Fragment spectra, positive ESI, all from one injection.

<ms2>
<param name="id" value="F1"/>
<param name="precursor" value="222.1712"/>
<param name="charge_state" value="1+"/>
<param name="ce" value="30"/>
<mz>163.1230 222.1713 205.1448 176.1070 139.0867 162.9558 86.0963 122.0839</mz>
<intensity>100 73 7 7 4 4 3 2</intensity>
<annotation>"C10H15N2+ loss of CH5N3" "C11H20N5+ precursor" "C11H17N4+ loss of NH3" "" "" "" "" ""</annotation>
</ms2>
C11H20N5+; most likely C11H19N5 as [M+H]+. No structure assigned. (p = 0.95).

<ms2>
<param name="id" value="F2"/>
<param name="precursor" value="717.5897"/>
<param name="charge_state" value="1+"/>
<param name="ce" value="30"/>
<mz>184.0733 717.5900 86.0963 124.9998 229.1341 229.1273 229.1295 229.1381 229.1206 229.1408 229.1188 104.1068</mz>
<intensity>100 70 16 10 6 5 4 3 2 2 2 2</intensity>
<annotation>"C5H15NO4P+" "C40H82N2O6P+ precursor" "C5H12N+" "C2H6O4P+" "" "" "" "" "" "" "" ""</annotation>
</ms2>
Lipid: SM 35:1;O2 (C40H81N2O6P, [M+H]+).

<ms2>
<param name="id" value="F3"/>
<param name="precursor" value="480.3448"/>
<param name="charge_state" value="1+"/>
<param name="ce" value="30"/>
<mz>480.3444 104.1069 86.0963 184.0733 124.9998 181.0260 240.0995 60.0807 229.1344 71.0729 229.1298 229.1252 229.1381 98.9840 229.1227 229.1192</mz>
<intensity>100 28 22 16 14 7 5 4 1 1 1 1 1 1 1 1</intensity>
<annotation>"C24H51NO6P+ precursor" "C5H14NO+" "C5H12N+" "C5H15NO4P+" "C2H6O4P+" "C5H10O5P+" "C8H19NO5P+" "C3H10N+" "" "" "" "" "" "" "" ""</annotation>
</ms2>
Ion formula C24H51NO6P+; adduct and structure open. (p = 1.00).

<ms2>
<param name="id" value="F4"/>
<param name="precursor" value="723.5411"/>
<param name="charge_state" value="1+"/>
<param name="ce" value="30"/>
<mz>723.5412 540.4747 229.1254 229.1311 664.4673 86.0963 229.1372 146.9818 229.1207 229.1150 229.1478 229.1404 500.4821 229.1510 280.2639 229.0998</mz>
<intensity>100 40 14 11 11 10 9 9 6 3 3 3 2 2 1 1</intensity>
<annotation>"C39H77N2NaO6P+ precursor" "C34H63NNaO2+" "" "" "C36H68NNaO6P+ loss of C3H9N" "C5H12N+" "" "C2H5NaO4P+" "" "" "" "" "C34H62NO+" "" "" ""</annotation>
</ms2>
C39H77N2NaO6P+; most likely C39H77N2O6P as [M+Na]+. No structure assigned. Likely class: Sphingolipids. (p = 1.00).

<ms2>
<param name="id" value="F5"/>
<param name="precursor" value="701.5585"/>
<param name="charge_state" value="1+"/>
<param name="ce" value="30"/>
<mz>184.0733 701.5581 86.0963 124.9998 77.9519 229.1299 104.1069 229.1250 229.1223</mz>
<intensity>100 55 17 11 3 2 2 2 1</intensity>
<annotation>"C5H15NO4P+" "C39H78N2O6P+ precursor" "C5H12N+" "C2H6O4P+" "" "" "" "" ""</annotation>
</ms2>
SM 34:2;O2, C39H77N2O6P, [M+H]+; sphingomyelin by its class-specific fragments.

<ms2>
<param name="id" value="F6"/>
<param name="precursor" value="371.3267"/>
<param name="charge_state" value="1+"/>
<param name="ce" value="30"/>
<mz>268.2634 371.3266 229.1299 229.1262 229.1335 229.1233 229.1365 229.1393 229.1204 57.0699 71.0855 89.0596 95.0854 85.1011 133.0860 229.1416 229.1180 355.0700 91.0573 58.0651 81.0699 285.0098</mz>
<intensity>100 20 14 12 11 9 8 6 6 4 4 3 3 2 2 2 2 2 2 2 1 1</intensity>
<annotation>"C17H34NO+" "C21H43N2O3+ precursor" "" "" "" "" "" "" "" "C4H9+" "" "" "" "" "" "" "" "" "" "" "" ""</annotation>
</ms2>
Ion formula C21H43N2O3+; adduct and structure open. Likely class: Carboxylic acids and derivatives. (p = 1.00).

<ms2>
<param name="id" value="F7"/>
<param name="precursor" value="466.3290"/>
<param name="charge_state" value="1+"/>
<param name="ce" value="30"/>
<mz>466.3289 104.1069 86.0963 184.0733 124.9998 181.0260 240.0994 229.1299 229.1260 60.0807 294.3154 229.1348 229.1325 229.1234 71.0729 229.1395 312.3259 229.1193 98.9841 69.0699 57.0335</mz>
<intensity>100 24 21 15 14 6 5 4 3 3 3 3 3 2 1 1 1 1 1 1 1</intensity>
<annotation>"C23H49NO6P+ precursor" "C5H14NO+" "C5H12N+" "C5H15NO4P+" "C2H6O4P+" "C5H10O5P+" "C8H19NO5P+" "" "" "C3H10N+" "C20H40N+" "" "" "" "" "" "" "" "" "" ""</annotation>
</ms2>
Lipid LPC O-15:1 (C23H48NO6P, [M+H]+); chains and positions are not fixed. (p = 0.97).

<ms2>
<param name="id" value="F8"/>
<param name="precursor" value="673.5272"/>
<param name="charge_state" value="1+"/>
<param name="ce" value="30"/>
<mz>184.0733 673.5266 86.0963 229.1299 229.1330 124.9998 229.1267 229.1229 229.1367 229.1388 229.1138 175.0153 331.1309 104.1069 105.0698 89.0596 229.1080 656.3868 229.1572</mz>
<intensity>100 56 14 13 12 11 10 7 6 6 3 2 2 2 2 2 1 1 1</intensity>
<annotation>"C5H15NO4P+" "C37H74N2O6P+ precursor" "C5H12N+" "" "" "C2H6O4P+" "" "" "" "" "" "" "" "" "" "" "" "" ""</annotation>
</ms2>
sphingomyelin; SM 32:2;O2; C37H73N2O6P; [M+H]+. Only the total of carbons and double bonds is known.

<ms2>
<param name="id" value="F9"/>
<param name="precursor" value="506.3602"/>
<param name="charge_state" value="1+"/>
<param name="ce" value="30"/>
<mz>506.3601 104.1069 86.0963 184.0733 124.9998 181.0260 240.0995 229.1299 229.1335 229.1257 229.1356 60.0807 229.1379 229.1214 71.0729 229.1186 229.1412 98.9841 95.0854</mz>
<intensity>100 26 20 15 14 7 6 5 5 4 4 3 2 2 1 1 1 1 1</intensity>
<annotation>"C26H53NO6P+ precursor" "C5H14NO+" "C5H12N+" "C5H15NO4P+" "C2H6O4P+" "C5H10O5P+" "C8H19NO5P+" "" "" "" "" "C3H10N+" "" "" "" "" "" "" ""</annotation>
</ms2>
Lipid LPC O-18:2 (C26H52NO6P, [M+H]+); chains and positions are not fixed. (p = 0.91).

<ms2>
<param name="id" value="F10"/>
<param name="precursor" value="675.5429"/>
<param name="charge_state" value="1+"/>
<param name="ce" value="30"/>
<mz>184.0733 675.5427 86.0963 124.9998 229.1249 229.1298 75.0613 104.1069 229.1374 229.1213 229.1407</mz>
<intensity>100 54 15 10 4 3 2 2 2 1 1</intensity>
<annotation>"C5H15NO4P+" "C37H76N2O6P+ precursor" "C5H12N+" "C2H6O4P+" "" "" "" "" "" "" ""</annotation>
</ms2>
Level 3: SM 32:1;O2 | C37H75N2O6P | [M+H]+. Sum composition; the individual chains are not resolved.

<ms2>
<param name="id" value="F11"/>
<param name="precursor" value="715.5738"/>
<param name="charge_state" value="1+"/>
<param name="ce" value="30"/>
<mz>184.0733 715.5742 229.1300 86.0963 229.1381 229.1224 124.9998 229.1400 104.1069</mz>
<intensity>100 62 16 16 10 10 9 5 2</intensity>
<annotation>"C5H15NO4P+" "C40H80N2O6P+ precursor" "" "C5H12N+" "" "" "C2H6O4P+" "" ""</annotation>
</ms2>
[M+H]+ of SM 35:2;O2, C40H79N2O6P (rule-based lipid annotation).

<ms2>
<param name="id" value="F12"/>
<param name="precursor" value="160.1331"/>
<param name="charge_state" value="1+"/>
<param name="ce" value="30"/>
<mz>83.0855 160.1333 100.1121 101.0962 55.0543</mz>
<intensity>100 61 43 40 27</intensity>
<annotation>"C6H11+ loss of C2H7NO2" "C8H18NO2+ precursor" "C6H14N+ loss of C2H4O2" "C6H13O+ loss of C2H5NO" "C4H7+"</annotation>
</ms2>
Ion formula C8H18NO2+; adduct and structure open. Likely class: Carboxylic acids and derivatives. (p = 1.00).

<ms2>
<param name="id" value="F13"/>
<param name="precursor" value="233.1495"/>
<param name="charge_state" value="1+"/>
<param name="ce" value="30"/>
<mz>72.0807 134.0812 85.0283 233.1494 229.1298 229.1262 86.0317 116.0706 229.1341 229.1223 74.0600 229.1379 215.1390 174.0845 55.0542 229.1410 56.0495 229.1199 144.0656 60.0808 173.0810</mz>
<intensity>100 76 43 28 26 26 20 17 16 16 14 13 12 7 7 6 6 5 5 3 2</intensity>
<annotation>"C4H10N+" "C5H12NO3+ loss of C5H9NO" "C4H5O2+" "C10H21N2O4+ precursor" "" "" "" "C5H10NO2+" "" "" "C3H8NO+" "" "C10H19N2O3+ loss of H2O" "" "C4H7+" "" "C3H6N+" "" "C6H10NO3+ loss of C4H11NO" "" ""</annotation>
</ms2>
C10H21N2O4+; most likely C10H20N2O4 as [M+H]+. No structure assigned. Likely class: Carboxylic acids and derivatives. (p = 0.93).
Candidates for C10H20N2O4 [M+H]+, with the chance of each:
- COC(=O)C(NC(=O)C(N)C(C)C)C(C)O (in silico): 0.20
- none of these: 0.80

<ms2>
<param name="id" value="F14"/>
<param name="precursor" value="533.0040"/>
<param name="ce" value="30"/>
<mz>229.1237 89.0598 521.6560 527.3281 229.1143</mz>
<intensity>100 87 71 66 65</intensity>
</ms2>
Unknown.

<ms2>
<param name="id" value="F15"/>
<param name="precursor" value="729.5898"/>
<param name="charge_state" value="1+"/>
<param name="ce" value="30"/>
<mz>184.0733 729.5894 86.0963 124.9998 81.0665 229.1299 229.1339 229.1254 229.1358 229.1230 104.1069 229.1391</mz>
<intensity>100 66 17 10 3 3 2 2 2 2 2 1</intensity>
<annotation>"C5H15NO4P+" "C41H82N2O6P+ precursor" "C5H12N+" "C2H6O4P+" "" "" "" "" "" "" "" ""</annotation>
</ms2>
[M+H]+ of SM 36:2;O2, C41H81N2O6P (rule-based lipid annotation).

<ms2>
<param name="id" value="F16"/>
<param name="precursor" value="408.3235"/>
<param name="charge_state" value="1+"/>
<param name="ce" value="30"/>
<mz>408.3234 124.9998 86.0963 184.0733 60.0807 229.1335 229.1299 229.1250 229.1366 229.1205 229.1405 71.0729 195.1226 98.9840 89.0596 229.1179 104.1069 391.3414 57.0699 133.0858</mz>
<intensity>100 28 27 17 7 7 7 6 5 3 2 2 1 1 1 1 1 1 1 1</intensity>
<annotation>"C21H47NO4P+ precursor" "C2H6O4P+" "C5H12N+" "C5H15NO4P+" "C3H10N+" "" "" "" "" "" "" "" "" "H4O4P+" "" "" "C5H14NO+" "" "C4H9+" ""</annotation>
</ms2>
Tentative: Miltefosine (C21H47NO4P, [M]+), CCCCCCCCCCCCCCCCOP(=O)(O)OCC[N+](C)(C)C, or a close isomer. The spectrum does not place double bonds or branches. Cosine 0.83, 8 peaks.

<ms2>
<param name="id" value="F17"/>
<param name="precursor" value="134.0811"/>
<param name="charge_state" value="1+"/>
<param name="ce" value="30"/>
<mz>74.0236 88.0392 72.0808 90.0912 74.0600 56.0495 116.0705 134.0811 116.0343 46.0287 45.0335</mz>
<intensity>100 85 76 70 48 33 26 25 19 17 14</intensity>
<annotation>"C2H4NO2+ loss of C3H8O" "C3H6NO2+ loss of C2H6O" "C4H10N+ loss of CH2O3" "C4H12NO+ loss of CO2" "C3H8NO+ loss of C2H4O2" "C3H6N+ loss of C2H6O3" "C5H10NO2+ loss of H2O" "C5H12NO3+ precursor" "" "CH4NO+ loss of C4H8O2" "C2H5O+ loss of C3H7NO2"</annotation>
</ms2>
Ion formula C5H12NO3+; adduct and structure open. May be an in-source fragment. (p = 0.99).

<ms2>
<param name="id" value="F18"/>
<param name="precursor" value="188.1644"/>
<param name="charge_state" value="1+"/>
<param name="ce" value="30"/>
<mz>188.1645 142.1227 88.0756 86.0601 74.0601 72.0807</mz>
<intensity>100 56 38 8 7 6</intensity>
<annotation>"C10H22NO2+ precursor" "C8H16NO+ loss of C2H6O" "C4H10NO+" "C4H8NO+" "C3H8NO+" "C4H10N+"</annotation>
</ms2>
Ion formula C10H22NO2+; adduct and structure open. (p = 0.99).

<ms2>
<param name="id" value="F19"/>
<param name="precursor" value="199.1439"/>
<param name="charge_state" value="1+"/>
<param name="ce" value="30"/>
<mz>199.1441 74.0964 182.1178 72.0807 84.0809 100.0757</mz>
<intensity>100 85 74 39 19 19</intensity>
<annotation>"C10H19N2O2+ precursor" "C4H12N+" "C10H16NO2+ loss of NH3" "C4H10N+" "C5H10N+" "C5H10NO+ loss of C5H9NO"</annotation>
</ms2>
Ion formula C10H19N2O2+; adduct and structure open. May be an in-source fragment. (p = 0.98).

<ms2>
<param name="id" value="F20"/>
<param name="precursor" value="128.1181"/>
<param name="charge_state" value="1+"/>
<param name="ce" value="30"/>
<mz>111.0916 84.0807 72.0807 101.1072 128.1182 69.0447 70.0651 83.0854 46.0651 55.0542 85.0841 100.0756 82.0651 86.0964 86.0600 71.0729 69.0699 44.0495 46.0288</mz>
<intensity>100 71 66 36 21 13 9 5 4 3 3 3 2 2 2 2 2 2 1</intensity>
<annotation>"C6H11N2+ loss of NH3" "C5H10N+ loss of CH4N2" "C4H10N+ loss of C2H4N2" "C5H13N2+ loss of HCN" "C6H14N3+ precursor" "C3H5N2+ loss of C3H9N" "C4H8N+ loss of C2H6N2" "" "" "" "" "" "" "" "" "" "" "" ""</annotation>
</ms2>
Ion formula C6H14N3+; adduct and structure open. (p = 1.00).
Candidates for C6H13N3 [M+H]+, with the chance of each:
- 3-(3-aminopropylamino)propanenitrile, N#CCCNCCCN: 0.25
- (2-methyl-1,4,5,6-tetrahydropyrimidin-6-yl)methanamine, CC1=NCCC(CN)N1: 0.05
- none of these: 0.70

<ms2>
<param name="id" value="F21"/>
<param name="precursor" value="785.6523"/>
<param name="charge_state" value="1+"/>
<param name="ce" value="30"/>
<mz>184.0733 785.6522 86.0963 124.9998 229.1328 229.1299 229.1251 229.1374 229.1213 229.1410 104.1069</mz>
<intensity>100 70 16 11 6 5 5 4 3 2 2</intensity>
<annotation>"C5H15NO4P+" "C45H90N2O6P+ precursor" "C5H12N+" "C2H6O4P+" "" "" "" "" "" "" ""</annotation>
</ms2>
[M+H]+ of SM 40:2;O2, C45H89N2O6P (rule-based lipid annotation).

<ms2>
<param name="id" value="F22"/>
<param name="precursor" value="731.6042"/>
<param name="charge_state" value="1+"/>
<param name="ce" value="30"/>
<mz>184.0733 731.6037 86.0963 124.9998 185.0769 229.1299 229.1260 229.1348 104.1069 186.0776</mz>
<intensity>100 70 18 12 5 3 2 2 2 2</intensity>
<annotation>"C5H15NO4P+" "C41H84N2O6P+ precursor" "C5H12N+" "C2H6O4P+" "" "" "" "" "" ""</annotation>
</ms2>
Lipid: SM 36:1;O2 (C41H83N2O6P, [M+H]+).

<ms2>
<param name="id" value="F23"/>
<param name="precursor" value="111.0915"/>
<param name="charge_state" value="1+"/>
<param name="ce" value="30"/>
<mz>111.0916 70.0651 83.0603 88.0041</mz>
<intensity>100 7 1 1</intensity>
<annotation>"C6H11N2+ precursor" "C4H8N+ loss of C2H3N" "C4H7N2+ loss of C2H4" ""</annotation>
</ms2>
Ion formula C6H11N2+; adduct and structure open. (p = 0.99).

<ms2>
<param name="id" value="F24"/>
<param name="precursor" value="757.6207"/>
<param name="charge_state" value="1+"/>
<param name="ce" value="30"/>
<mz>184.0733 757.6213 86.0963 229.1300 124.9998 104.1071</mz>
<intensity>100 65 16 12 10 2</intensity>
<annotation>"C5H15NO4P+" "C43H86N2O6P+ precursor" "C5H12N+" "" "C2H6O4P+" ""</annotation>
</ms2>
Lipid: SM 38:2;O2 (C43H85N2O6P, [M+H]+).

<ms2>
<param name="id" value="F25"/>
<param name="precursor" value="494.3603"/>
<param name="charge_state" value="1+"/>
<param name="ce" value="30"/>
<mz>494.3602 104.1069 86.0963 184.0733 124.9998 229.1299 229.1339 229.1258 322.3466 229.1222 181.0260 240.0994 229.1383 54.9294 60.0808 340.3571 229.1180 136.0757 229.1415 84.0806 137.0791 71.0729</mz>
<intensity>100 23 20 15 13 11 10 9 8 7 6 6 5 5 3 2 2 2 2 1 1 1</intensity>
<annotation>"C25H53NO6P+ precursor" "C5H14NO+" "C5H12N+" "C5H15NO4P+" "C2H6O4P+" "" "" "" "C22H44N+" "" "C5H10O5P+" "C8H19NO5P+" "" "" "C3H10N+" "C22H46NO+" "" "C8H10NO+" "" "C5H10N+" "" ""</annotation>
</ms2>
Lipid LPC O-17:1 (C25H52NO6P, [M+H]+); chains and positions are not fixed. (p = 0.91).
